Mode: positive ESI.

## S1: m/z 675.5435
(86.096 0.02), (184.073 1.00) "C5H15NO4P+"
C37H76N2O6P+; most likely C37H75N2O6P as [M+H]+. No structure assigned. Confidence 0.95.

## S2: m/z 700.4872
(59.049 0.03), (80.991 0.02), (86.096 0.05) "C5H12N+",
(87.897 0.03), (99.997 0.03), (146.982 0.32) "C2H5NaO4P+",
(184.073 1.00), (232.233 0.03), (359.349 0.03),
(495.439 0.11), (517.423 0.23), (567.146 0.04),
(584.389 0.03), (641.408 0.17), (700.486 0.05) "precursor"
Composition C36H72NNaO8P+; not identified further. Confidence 0.98.

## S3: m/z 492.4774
(69.070 0.06) "C5H9+", (79.054 0.05) "C6H7+", (93.070 0.05) "C7H9+",
(97.101 0.06) "C7H13+", (102.128 0.06) "C6H16N+", (252.232 0.23) "C16H30NO+",
(257.718 0.05), (280.264 0.21) "C18H34NO+", (413.506 0.06),
(474.467 1.00) "C32H60NO+ (H2O lost)", (492.476 0.60) "precursor"
Ion formula probably C32H62NO2+. Confidence 0.79.

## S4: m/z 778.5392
(184.073 1.00) "C5H15NO4P+", (185.076 0.03), (450.821 0.02)
Lipid: PC 36:6 (C44H76NO8P, [M+H]+).

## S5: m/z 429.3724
(57.070 0.07) "C4H9+", (71.086 0.07) "C5H11+", (81.070 0.03),
(85.101 0.02), (111.117 0.02), (149.096 0.04),
(163.112 0.21) "C11H15O+", (165.091 1.00) "C10H13O2+", (175.112 0.02),
(177.092 0.07) "C11H13O2+", (191.107 0.08) "C12H15O2+", (205.123 0.08),
(219.138 0.03), (233.155 0.06), (261.184 0.02),
(289.217 0.02), (303.232 0.03), (317.245 0.03),
(401.345 0.03), (429.373 0.60) "precursor"
Composition C29H49O2+; not identified further. Likely class: Prenol lipids. Confidence 0.99.
Possible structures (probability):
- 0.12 Cc1c(C)c2c(c(C)c1O)C=CC(C)(CCCC(C)CCCC(C)CCCC(C)C)O2 as [M+H]+
- 0.09 Tocopherylquinone, CC1=C(C)C(=O)C(CCC(C)(O)CCCC(C)CCCC(C)CCCC(C)C)=C(C)C1=O as [M+H-H2O]+
- 0.04 Cc1c(C)c2c(c(C)c1O)CCC(C)(CCCC(C)CCCC(C)CCCC(C)(C)O)O2 as [M+H-H2O]+
- 0.03 13-hydroxy-alpha-tocopherol, Cc1c(C)c2c(c(C)c1O)CCC(C)(CCCC(C)CCCC(C)CCCC(C)CO)O2 as [M+H-H2O]+
- 0.72 something else

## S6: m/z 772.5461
(104.107 0.06) "C5H14NO+", (112.102 0.05), (150.851 0.05),
(184.073 1.00), (268.945 0.05), (504.895 0.07),
(620.740 0.07), (682.246 0.07)
Composition C40H80NNaO9P+; not identified further. Likely class: Glycerophospholipids. Another ion of the same compound would help confirm this. Confidence 0.92.

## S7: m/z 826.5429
(59.049 0.04), (96.099 0.04), (184.073 0.16),
(215.087 0.05), (276.813 0.04), (346.347 0.05) "C24H44N+",
(549.487 1.00) "C35H65O4+", (590.171 0.04), (671.362 0.05)
Fragments are those of a phosphatidylinositol. Mass fits PI 32:1, C41H77O13P, as [M+NH4]+. Only the total of carbons and double bonds is known.

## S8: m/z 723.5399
(59.049 0.10) "C3H7O+", (86.096 0.22) "C5H12N+", (105.115 0.09),
(194.841 0.09), (201.162 0.10), (321.296 0.10),
(506.739 0.13), (540.475 1.00), (541.325 0.10),
(664.472 0.69), (723.535 0.36) "precursor"
[M+Na]+ of SM 34:2;O2, C39H77N2O6P. Another ion of the same compound would help confirm this. Confidence 0.92.

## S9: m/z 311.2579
(57.034 0.03) "C3H5O+", (57.070 0.03) "C4H9+", (57.983 0.03),
(67.054 0.04) "C5H7+", (69.070 0.15) "C5H9+", (69.887 0.03),
(81.070 0.07) "C6H9+", (83.086 0.18) "C6H11+", (95.086 0.07) "C7H11+",
(97.101 0.08) "C7H13+", (107.085 0.05) "C8H11+", (109.101 0.04) "C8H13+",
(121.101 0.17) "C9H13+ (C10H22O3 lost)", (123.117 0.05) "C9H15+ (C10H20O3 lost)", (135.117 0.13) "C10H15+ (C9H20O3 lost)",
(180.122 0.03), (237.222 0.04) "C16H29O+ (C3H6O2 lost)", (311.258 1.00) "precursor"
Composition C19H35O3+; not identified further. Likely class: Glycerolipids. Confidence 1.00.

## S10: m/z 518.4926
(67.054 0.03), (69.070 0.03), (81.070 0.04) "C6H9+",
(95.086 0.04) "C7H11+", (98.018 0.02), (165.836 0.03),
(262.253 0.12) "C18H32N+", (277.120 0.03), (280.263 0.22) "C18H34NO+",
(500.483 1.00) "C34H62NO+ (H2O lost)", (518.493 0.53) "precursor"
Ion formula probably C34H64NO2+. Confidence 0.75.

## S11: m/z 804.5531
(84.903 0.02), (113.911 0.02), (184.073 1.00) "C5H15NO4P+",
(369.341 0.02), (406.852 0.02), (535.230 0.03),
(654.330 0.03)
Fragments are those of a phosphatidylcholine. Mass fits PC 38:7, C46H78NO8P, as [M+H]+. Sum composition; the individual chains are not resolved.

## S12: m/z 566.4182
(62.060 0.09) "C2H8NO+", (105.144 0.03), (171.157 0.04),
(384.829 0.05), (394.406 0.06), (397.765 0.04),
(425.398 1.00) "C27H53O3+ (C2H8NO4P lost)", (543.649 0.04)
lysophosphatidylethanolamine; LPE 24:0; C29H60NO7P; [M+H]+. The spectrum gives chain length, not branching or attachment site.

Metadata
Source: Homo sapiens
Instrument: Thermo Q Exactive Orbitrap
Genotype: THEM6 knockout 1 (CRISPR)
Extract: butanol-methanol 1:1
Strain: 22Rv1
Material: prostate cancer cells
This injection: condition: 22rv1_T6_KO1; chromatography: Reversed phase; Acquity CSH C18 (100 x 2.1mm, 1.7um)
Dataset: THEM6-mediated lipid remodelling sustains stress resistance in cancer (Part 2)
